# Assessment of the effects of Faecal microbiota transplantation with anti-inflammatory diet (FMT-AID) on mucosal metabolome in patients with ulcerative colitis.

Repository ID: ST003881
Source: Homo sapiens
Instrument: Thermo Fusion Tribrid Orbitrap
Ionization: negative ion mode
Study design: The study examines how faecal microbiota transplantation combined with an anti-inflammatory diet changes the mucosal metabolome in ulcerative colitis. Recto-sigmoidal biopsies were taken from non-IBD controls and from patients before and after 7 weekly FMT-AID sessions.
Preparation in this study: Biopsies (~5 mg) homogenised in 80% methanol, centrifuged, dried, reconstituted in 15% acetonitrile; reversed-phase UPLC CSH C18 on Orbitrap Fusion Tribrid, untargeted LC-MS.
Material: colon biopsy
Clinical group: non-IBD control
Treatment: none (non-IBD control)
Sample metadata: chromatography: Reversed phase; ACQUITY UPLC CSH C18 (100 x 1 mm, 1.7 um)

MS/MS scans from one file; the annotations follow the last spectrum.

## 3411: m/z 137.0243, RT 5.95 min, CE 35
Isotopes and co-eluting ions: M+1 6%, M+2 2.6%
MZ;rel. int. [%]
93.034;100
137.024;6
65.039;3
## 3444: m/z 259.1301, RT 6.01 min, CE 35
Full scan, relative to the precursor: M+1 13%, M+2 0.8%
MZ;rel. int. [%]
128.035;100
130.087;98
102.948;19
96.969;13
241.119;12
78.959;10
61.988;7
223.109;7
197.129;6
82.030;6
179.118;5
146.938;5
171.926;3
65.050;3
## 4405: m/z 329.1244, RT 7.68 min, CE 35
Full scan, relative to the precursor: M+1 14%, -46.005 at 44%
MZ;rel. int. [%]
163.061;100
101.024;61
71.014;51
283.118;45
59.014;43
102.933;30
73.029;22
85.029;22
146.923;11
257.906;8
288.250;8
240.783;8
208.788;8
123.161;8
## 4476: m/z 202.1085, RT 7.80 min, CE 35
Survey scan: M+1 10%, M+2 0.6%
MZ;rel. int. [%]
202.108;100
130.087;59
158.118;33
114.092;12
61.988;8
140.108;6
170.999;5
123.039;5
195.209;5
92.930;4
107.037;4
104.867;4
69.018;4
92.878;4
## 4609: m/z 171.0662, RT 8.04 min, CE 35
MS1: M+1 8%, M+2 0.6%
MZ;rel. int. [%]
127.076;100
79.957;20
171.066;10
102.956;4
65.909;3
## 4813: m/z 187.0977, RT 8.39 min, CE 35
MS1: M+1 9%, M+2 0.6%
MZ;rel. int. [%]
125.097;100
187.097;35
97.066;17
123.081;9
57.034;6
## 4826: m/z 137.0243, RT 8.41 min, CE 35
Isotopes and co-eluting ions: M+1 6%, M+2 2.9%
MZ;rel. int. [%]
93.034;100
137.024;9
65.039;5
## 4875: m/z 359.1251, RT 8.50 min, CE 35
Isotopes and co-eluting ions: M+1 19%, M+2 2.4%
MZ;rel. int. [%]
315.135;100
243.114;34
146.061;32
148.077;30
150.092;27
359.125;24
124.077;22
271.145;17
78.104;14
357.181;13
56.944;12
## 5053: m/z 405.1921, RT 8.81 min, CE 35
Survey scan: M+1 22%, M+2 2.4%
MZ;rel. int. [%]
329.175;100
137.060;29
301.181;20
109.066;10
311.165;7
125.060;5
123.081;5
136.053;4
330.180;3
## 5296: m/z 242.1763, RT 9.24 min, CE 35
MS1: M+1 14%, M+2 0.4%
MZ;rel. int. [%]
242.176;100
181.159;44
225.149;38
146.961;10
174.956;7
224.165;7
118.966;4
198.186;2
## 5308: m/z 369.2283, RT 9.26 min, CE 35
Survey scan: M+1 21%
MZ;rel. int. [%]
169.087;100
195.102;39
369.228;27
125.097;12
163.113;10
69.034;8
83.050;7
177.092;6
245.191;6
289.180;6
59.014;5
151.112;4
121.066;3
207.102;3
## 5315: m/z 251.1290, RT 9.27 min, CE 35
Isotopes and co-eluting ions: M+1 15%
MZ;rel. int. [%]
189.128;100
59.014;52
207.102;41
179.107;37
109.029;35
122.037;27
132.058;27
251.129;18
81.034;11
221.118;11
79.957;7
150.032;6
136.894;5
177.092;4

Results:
3411 (137.0243): Ion C7H5O3-, likely [M-H]- of C7H6O3; structure open.
Possible structures for C7H6O3 [M-H]- (probability): 30% Salicylic acid, O=C(O)c1ccccc1O; 8% 3-hydroxybenzoic acid, O=C(O)c1cccc(O)c1; 6% 4-oxocyclohexa-2,5-diene-1-carboxylic acid, O=C1C=CC(C(=O)O)C=C1; 56% other
Peak formulas, by exact mass: 93.034: C6H5O- (CO2 lost); 137.024: C7H5O3- (precursor)
3444 (259.1301): Level 2: gamma-Glutamylleucine | C11H20N2O5 | [M-H]- | C(C)(C)CC(N=C(O)CCC(N)C(=O)O)C(=O)O A positional isomer or stereoisomer could give the same spectrum.
Peak formulas, by exact mass: 82.030: C4H4NO-; 128.035: C5H6NO3-; 130.087: C6H12NO2-; 197.129: C10H17N2O2- (CH2O3 lost); 223.109: C11H15N2O3- (2 H2O lost); 241.119: C11H17N2O4- (H2O lost)
4405 (329.1244): Ion formula C15H21O8-; adduct and structure open.
Peak formulas, by exact mass: 59.014: C2H3O2-; 71.014: C3H3O2-; 73.029: C3H5O2-; 85.029: C4H5O2-; 101.024: C4H5O3-; 163.061: C6H11O5-; 283.118: C14H19O6- (CH2O2 lost)
4476 (202.1085): Ion formula C9H16NO4-; adduct and structure open. Estimated probability 1.00.
Peak formulas, by exact mass: 114.092: C6H12NO- (C3H4O3 lost); 130.087: C6H12NO2- (C3H4O2 lost); 140.108: C8H14NO- (CH2O3 lost); 158.118: C8H16NO2- (CO2 lost); 202.108: C9H16NO4- (precursor)
4609 (171.0662): Ion C8H11O4-, likely [M-H]- of C8H12O4; structure open.
Peak formulas, by exact mass: 127.076: C7H11O2- (CO2 lost); 171.066: C8H11O4- (precursor)
4813 (187.0977): Azelaic acid, C9H16O4, [M-H]-, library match (level 2). SMILES O=C(O)CCCCCCCC(=O)O.
Peak formulas, by exact mass: 57.034: C3H5O-; 97.066: C6H9O- (C3H6O3 lost); 123.081: C8H11O- (CH2O2 + H2O lost); 125.097: C8H13O- (CH2O3 lost); 187.097: C9H15O4- (precursor)
4826 (137.0243): Ion formula C7H5O3-; adduct and structure open.
Peak formulas, by exact mass: 65.039: C5H5- (C2O3 lost); 93.034: C6H5O- (CO2 lost); 137.024: C7H5O3- (precursor)
4875 (359.1251): Ion C18H19N2O6-, likely [M-H]- of C18H20N2O6; structure open.
Possible structures for C18H20N2O6 [M-H]- (probability): 12% CC1=C(CCC(=O)O)C(=Cc2[nH]c(C=O)c(C)c2CCC(=O)O)NC1=O (in silico); 88% other
Peak formulas, by exact mass: 124.077: C7H10NO-; 146.061: C9H8NO-; 148.077: C9H10NO-; 150.092: C9H12NO-; 243.114: C14H15N2O2-; 271.145: C16H19N2O2- (C2O4 lost); 315.135: C17H19N2O4- (CO2 lost); 359.125: C18H19N2O6- (precursor)
5053 (405.1921): Neutral formula C21H28O5 ([M+HCOO]-); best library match Cortisone, SMILES CC12CCC(=O)C=C1CCC1C2C(=O)CC2(C)C1CCC2(O)C(=O)CO.
Peak formulas, by exact mass: 109.066: C7H9O-; 123.081: C8H11O-; 125.060: C7H9O2-; 137.060: C8H9O2-; 301.181: C19H25O3-; 311.165: C20H23O3- (C2H6O4 lost); 329.175: C20H25O4- (C2H4O3 lost)
5296 (242.1763): Ion formula C13H24NO3-; adduct and structure open. Estimated probability 1.00.
Peak formulas, by exact mass: 181.159: C12H21O- (CH3NO2 lost); 198.186: C12H24NO- (CO2 lost); 224.165: C13H22NO2- (H2O lost); 225.149: C13H21O3- (NH3 lost); 242.176: C13H24NO3- (precursor)
5308 (369.2283): C20H34O6, seen as [M-H]-. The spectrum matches TXB2, CCCCCC(O)C=CC1OC(O)CC(O)C1CC=CCCCC(=O)O (MSI level 2).
Peak formulas, by exact mass: 59.014: C2H3O2- acetate or sugar cross-ring ion; 69.034: C4H5O-; 125.097: C8H13O-; 151.112: C10H15O-; 169.087: C9H13O3-; 177.092: C11H13O2-; 195.102: C11H15O3-; 289.180: C18H25O3- (C2H8O3 lost); 369.228: C20H33O6- (precursor)
5315 (251.1290): Ion formula C14H19O4-; adduct and structure open. Estimated probability 1.00.
Peak formulas, by exact mass: 59.014: C2H3O2-; 81.034: C5H5O-; 109.029: C6H5O2-; 122.037: C7H6O2-•; 132.058: C9H8O-•; 177.092: C11H13O2- (C3H6O2 lost); 179.107: C11H15O2- (C3H4O2 lost); 189.128: C13H17O- (CH2O3 lost); 207.102: C12H15O3- (C2H4O lost); 221.118: C13H17O3- (CH2O lost); 251.129: C14H19O4- (precursor)
